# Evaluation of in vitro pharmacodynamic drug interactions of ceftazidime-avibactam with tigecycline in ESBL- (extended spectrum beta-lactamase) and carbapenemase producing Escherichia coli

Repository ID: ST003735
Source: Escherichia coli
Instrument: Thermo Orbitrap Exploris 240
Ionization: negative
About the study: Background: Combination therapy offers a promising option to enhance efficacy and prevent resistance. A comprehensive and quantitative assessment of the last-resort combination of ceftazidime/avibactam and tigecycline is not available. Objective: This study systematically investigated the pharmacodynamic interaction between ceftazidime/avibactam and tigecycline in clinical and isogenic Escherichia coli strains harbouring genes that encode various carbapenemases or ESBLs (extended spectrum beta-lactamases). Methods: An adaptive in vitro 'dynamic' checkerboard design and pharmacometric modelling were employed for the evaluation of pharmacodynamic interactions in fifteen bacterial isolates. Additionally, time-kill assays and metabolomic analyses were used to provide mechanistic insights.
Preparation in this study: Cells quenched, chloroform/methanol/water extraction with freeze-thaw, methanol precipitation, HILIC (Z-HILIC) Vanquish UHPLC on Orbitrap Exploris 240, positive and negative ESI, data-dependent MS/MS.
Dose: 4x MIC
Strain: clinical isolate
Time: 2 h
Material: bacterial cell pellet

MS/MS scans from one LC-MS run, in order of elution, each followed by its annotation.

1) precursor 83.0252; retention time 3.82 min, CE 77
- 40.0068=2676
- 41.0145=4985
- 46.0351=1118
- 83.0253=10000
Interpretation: Composition C3H3N2O-; not identified further. Confidence 1.00.
Structure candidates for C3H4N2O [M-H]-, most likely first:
1,3-Dihydroimidazol-2-one, O=c1[nH]cc[nH]1, p=28%
4H-1,3-oxazol-5-imine, N=C1CN=CO1, p=5%
Cyanoacetamide, N#CCC(N)=O, p=5%
none of these, p=62%

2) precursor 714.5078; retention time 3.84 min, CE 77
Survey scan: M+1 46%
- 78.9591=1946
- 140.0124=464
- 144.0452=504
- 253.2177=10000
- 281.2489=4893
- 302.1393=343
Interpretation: Fragments are those of a phosphatidylethanolamine. Mass fits PE 16:1_18:1, C39H74NO8P, as [M-H]-. Double-bond positions are not determined.
Fragment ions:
281.2489 C18H33O2-
253.2177 C16H29O2-
144.0452 C9H6NO-
140.0124 C2H7NO4P-
78.9591 O3P-

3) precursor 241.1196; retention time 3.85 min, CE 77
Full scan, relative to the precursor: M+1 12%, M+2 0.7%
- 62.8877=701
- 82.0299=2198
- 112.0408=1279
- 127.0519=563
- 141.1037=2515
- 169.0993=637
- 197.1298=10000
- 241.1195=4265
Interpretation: Likely formula C11H18N2O4 ([M-H]-, ion C11H17N2O4-). Class: Carboxylic acids and derivatives. Confidence 0.99.
Fragment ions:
241.1195 C11H17N2O4- precursor
197.1298 C10H17N2O2- (loss of CO2)
169.0993 C8H13N2O2- (loss of C3H4O2)
141.1037 C7H13N2O-
127.0519 C5H7N2O2-
112.0408 C5H6NO2-
82.0299 C4H4NO-
Structure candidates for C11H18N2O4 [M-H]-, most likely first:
Pyroglutamylleucine, CC(C)CC(NC(=O)C1CCC(=O)N1)C(=O)O, p=41%
PyroglutamylIsoleucine, CCC(C)C(NC(=O)C1CCC(=O)N1)C(=O)O, p=28%
2-[(5-oxopyrrolidine-2-carbonyl)amino]hexanoic acid, CCCCC(NC(=O)C1CCC(=O)N1)C(=O)O, p=5%
none of these, p=26%

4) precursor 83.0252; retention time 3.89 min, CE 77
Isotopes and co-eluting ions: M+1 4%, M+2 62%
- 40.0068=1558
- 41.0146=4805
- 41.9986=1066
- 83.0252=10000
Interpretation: Likely formula C3H4N2O ([M-H]-, ion C3H3N2O-). Confidence 0.96.
Fragment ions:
83.0252 C3H3N2O- precursor
41.9986 CNO- (loss of C2H3N)
Structure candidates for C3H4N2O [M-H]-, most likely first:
N-cyanoacetamide, CC(=O)NC#N, p=24%
none of these, p=76%

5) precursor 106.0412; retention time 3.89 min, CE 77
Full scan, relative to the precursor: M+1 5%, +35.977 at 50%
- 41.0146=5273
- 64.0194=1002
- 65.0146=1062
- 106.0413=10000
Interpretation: Likely formula C5H5N3 ([M-H]-, ion C5H4N3-). Confidence 0.90.
Fragment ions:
106.0413 C5H4N3- precursor
65.0146 C3HN2- (loss of C2H3N)
64.0194 C4H2N- (loss of CH2N2)
Structure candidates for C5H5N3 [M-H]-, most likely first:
5-ethynyl-1H-imidazol-2-amine, C#Cc1cnc(N)[nH]1, p=11%
CC(CC#N)=NC#N (in silico), p=4%
none of these, p=85%

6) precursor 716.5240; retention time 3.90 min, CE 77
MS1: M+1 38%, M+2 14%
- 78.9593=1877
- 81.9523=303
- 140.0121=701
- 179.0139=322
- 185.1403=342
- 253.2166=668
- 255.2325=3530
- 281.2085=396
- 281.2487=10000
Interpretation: Level 3: PE 16:0_18:1 | C39H76NO8P | [M-H]-.
Fragment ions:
281.2487 C18H33O2-
255.2325 C16H31O2-
253.2166 C16H29O2-
140.0121 C2H7NO4P-
78.9593 O3P-

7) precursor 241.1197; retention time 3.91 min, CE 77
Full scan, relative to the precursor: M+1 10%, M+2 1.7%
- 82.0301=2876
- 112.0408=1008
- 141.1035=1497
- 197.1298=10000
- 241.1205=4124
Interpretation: Likely formula C11H18N2O4 ([M-H]-, ion C11H17N2O4-). Class: Carboxylic acids and derivatives. Confidence 0.99.
Fragment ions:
241.1205 C11H17N2O4- precursor
197.1298 C10H17N2O2- (loss of CO2)
141.1035 C7H13N2O-
112.0408 C5H6NO2-
82.0301 C4H4NO-
Structure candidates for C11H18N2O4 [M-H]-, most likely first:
Pyroglutamylleucine, CC(C)CC(NC(=O)C1CCC(=O)N1)C(=O)O, p=41%
PyroglutamylIsoleucine, CCC(C)C(NC(=O)C1CCC(=O)N1)C(=O)O, p=28%
2-[(5-oxopyrrolidine-2-carbonyl)amino]hexanoic acid, CCCCC(NC(=O)C1CCC(=O)N1)C(=O)O, p=5%
none of these, p=26%

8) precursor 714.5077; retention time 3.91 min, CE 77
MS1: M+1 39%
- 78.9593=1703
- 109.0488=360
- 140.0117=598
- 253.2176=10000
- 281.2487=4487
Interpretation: Lipid: PE 16:1_18:1 (C39H74NO8P, [M-H]-).
Fragment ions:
281.2487 C18H33O2-
253.2176 C16H29O2-
140.0117 C2H7NO4P-
78.9593 O3P-

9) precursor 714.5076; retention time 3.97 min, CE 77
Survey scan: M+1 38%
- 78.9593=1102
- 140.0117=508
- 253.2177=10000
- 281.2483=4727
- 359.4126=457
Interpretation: Head-group and chain ions give phosphatidylethanolamine: PE 16:1_18:1, C39H74NO8P, [M-H]-.
Fragment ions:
281.2483 C18H33O2-
253.2177 C16H29O2-
140.0117 C2H7NO4P-
78.9593 O3P-

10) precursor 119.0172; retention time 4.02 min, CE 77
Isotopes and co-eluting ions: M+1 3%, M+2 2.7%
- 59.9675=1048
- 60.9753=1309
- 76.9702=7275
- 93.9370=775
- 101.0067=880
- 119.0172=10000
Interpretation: Ion formula probably C4H7O2S-. Class: Sulfonyls. Confidence 0.51.
Fragment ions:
119.0172 C4H7O2S- precursor
101.0067 C4H5OS- (loss of H2O)
76.9702 CHO2S- (loss of C3H6)
60.9753 CHOS- (loss of C3H6O)

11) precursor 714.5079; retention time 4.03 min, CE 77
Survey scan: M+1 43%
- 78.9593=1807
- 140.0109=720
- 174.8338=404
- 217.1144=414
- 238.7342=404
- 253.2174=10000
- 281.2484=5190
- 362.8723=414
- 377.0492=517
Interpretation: Lipid: PE 16:1_18:1 (C39H74NO8P, [M-H]-).
Fragment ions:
281.2484 C18H33O2-
253.2174 C16H29O2-
78.9593 O3P-

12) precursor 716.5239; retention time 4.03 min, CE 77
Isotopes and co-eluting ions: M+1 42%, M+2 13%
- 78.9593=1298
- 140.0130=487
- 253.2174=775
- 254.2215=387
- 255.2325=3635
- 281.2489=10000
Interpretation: PE 16:0_18:1, C39H76NO8P, [M-H]-; phosphatidylethanolamine by its class-specific fragments. Chain lengths come from the fragments; sn-positions and double-bond positions are open.
Fragment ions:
281.2489 C18H33O2-
255.2325 C16H31O2-
253.2174 C16H29O2-
78.9593 O3P-

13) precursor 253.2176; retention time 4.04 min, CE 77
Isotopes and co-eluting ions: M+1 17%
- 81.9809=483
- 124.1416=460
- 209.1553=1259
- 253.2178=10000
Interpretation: Composition C16H29O2-; not identified further. May be an in-source fragment. Confidence 1.00.
Fragment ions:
253.2178 C16H29O2- precursor
209.1553 C13H21O2- (loss of C3H8)

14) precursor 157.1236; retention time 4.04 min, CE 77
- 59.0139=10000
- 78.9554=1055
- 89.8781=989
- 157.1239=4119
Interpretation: Likely formula C9H18O2 ([M-H]-, ion C9H17O2-). Confidence 0.93.
Fragment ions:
157.1239 C9H17O2- precursor
59.0139 C2H3O2- (loss of C7H14)
Structure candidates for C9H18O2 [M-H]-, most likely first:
Heptyl acetate, CCCCCCCOC(C)=O, p=34%
none of these, p=66%

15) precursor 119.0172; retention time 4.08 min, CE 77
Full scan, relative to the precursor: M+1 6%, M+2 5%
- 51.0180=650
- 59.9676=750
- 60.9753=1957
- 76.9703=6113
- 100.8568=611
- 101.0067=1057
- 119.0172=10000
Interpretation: Ion formula probably C4H7O2S-. Class: Sulfonyls. Confidence 0.51.
Fragment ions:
119.0172 C4H7O2S- precursor
101.0067 C4H5OS- (loss of H2O)
76.9703 CHO2S- (loss of C3H6)
60.9753 CHOS- (loss of C3H6O)

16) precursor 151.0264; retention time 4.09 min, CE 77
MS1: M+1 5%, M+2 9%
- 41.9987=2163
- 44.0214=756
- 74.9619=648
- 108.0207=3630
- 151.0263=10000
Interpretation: Composition C5H3N4O2-; not identified further. Confidence 1.00.
Fragment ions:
151.0263 C5H3N4O2- precursor
108.0207 C4H2N3O- (loss of HNCO)
41.9987 CNO-

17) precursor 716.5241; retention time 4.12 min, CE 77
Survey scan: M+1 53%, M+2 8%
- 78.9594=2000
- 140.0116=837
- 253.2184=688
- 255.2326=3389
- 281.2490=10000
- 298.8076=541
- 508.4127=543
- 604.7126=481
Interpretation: PE 16:0_18:1, C39H76NO8P, [M-H]-; phosphatidylethanolamine by its class-specific fragments. Double-bond positions are not determined.
Fragment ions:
508.4127 C27H59NO5P-
281.2490 C18H33O2-
255.2326 C16H31O2-
253.2184 C16H29O2-
140.0116 C2H7NO4P-
78.9594 O3P-

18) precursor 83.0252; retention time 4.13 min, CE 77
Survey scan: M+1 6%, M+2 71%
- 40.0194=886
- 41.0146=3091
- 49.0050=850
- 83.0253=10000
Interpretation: Composition C3H3N2O-; not identified further. Confidence 1.00.
Fragment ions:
83.0253 C3H3N2O- precursor
40.0194 C2H2N- (loss of HNCO)
Structure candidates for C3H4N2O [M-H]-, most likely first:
1,3-Dihydroimidazol-2-one, O=c1[nH]cc[nH]1, p=28%
Cyanoacetamide, N#CCC(N)=O, p=6%
4H-1,3-oxazol-5-imine, N=C1CN=CO1, p=4%
none of these, p=62%

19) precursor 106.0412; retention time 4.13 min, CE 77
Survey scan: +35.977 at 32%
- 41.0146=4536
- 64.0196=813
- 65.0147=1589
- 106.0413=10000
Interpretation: Likely formula C5H5N3 ([M-H]-, ion C5H4N3-). Confidence 0.90.
Fragment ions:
106.0413 C5H4N3- precursor
65.0147 C3HN2- (loss of C2H3N)
64.0196 C4H2N- (loss of CH2N2)
Structure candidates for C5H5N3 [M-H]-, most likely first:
5-ethynyl-1H-imidazol-2-amine, C#Cc1cnc(N)[nH]1, p=11%
CC(CC#N)=NC#N (in silico), p=4%
none of these, p=85%

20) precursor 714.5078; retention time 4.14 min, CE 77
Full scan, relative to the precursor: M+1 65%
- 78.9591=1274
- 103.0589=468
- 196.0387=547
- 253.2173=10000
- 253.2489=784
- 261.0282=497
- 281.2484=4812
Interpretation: [M-H]- of PE 16:1_18:1, C39H74NO8P (rule-based lipid annotation).
Fragment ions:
281.2484 C18H33O2-
253.2173 C16H29O2-
196.0387 C5H11NO5P-
78.9591 O3P-

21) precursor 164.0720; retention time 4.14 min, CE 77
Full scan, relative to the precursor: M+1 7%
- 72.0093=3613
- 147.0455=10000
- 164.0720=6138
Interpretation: C9H11NO2, seen as [M-H]-; assigned to Phenylalanine, NC(Cc1ccccc1)C(=O)O. Class: Carboxylic acids and derivatives. Confidence 0.97.
Fragment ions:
164.0720 C9H10NO2- precursor
147.0455 C9H7O2- (loss of NH3)
72.0093 C2H2NO2- (loss of C7H8)
Structure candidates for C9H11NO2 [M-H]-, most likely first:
Phenylalanine, NC(Cc1ccccc1)C(=O)O, p=97%
none of these, p=3%

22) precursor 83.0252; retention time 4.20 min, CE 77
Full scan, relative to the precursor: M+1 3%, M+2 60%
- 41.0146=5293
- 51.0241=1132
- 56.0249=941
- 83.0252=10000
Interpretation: Composition C3H3N2O-; not identified further. Confidence 1.00.
Structure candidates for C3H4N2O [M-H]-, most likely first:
1,3-Dihydroimidazol-2-one, O=c1[nH]cc[nH]1, p=28%
Cyanoacetamide, N#CCC(N)=O, p=6%
none of these, p=66%

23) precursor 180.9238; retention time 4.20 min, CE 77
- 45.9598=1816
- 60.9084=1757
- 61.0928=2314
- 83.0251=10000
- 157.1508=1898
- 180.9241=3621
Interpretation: No confident match or formula.

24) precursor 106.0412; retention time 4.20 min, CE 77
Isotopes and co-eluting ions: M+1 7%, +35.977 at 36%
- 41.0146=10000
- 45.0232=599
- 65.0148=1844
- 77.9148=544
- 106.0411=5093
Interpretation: Likely formula C5H5N3 ([M-H]-, ion C5H4N3-). Confidence 0.97.
Fragment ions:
106.0411 C5H4N3- precursor
65.0148 C3HN2- (loss of C2H3N)
Structure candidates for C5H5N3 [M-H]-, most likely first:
5-methyl-1H-pyrazole-3-carbonitrile, Cc1cc(C#N)n[nH]1, p=5%
5-methyl-1H-imidazole-4-carbonitrile, Cc1[nH]cnc1C#N, p=5%
5-methyl-1H-pyrazole-4-carbonitrile, Cc1[nH]ncc1C#N, p=3%
none of these, p=87%

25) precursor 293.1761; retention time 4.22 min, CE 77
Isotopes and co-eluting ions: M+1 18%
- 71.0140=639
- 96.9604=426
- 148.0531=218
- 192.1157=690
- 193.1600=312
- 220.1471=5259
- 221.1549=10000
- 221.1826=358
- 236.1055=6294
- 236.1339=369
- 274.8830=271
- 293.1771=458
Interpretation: Unknown.

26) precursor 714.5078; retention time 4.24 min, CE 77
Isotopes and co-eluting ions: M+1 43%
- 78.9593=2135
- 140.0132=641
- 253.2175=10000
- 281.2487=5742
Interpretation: Likely formula C39H74NO8P ([M-H]-, ion C39H73NO8P-). Class: Glycerophospholipids. Confidence 0.99.
Fragment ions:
281.2487 C18H33O2-
253.2175 C16H29O2-
78.9593 O3P-

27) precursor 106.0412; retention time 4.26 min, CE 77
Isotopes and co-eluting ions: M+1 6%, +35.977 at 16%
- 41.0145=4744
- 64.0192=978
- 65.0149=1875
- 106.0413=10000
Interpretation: Composition C5H4N3-; not identified further. Confidence 1.00.
Fragment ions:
106.0413 C5H4N3- precursor
65.0149 C3HN2- (loss of C2H3N)
64.0192 C4H2N- (loss of CH2N2)

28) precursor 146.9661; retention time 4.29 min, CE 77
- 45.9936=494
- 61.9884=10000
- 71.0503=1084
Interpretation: Unassigned.

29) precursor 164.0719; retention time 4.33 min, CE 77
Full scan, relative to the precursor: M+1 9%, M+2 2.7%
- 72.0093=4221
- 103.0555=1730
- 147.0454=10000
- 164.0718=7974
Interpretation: C9H11NO2, seen as [M-H]-; assigned to Phenylalanine, NC(Cc1ccccc1)C(=O)O. Class: Carboxylic acids and derivatives. Confidence 0.97.
Fragment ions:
164.0718 C9H10NO2- precursor
147.0454 C9H7O2- (loss of NH3)
103.0555 C8H7- (loss of CH3NO2)
72.0093 C2H2NO2- (loss of C7H8)
Structure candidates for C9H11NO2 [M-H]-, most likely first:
Phenylalanine, NC(Cc1ccccc1)C(=O)O, p=97%
none of these, p=3%
